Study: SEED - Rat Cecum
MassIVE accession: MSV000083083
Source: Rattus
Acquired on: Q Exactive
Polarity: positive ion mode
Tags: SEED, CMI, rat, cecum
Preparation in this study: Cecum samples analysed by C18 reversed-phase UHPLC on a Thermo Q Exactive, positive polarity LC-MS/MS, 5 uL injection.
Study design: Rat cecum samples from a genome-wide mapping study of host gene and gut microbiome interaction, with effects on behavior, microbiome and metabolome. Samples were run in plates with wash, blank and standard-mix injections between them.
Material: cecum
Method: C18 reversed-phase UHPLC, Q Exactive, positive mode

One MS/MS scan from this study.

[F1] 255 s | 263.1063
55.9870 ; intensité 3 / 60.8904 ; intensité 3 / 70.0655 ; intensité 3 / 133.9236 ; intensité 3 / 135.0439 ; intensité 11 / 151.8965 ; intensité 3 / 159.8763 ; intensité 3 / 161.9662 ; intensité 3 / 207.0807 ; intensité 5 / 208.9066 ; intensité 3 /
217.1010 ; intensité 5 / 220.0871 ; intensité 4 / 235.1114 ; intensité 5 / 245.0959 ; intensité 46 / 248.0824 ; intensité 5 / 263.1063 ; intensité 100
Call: Composition C18H15O2+; not identified further. Estimated probability 0.99.
Peak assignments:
  135.0439 C8H7O2+
  207.0807 C15H11O+ (loss of C3H4O)
  217.1010 C17H13+ (loss of CH2O2)
  235.1114 C17H15O+ (loss of CO)
  245.0959 C18H13O+ (loss of H2O)
  248.0824 C17H12O2+•
  263.1063 C18H15O2+ precursor
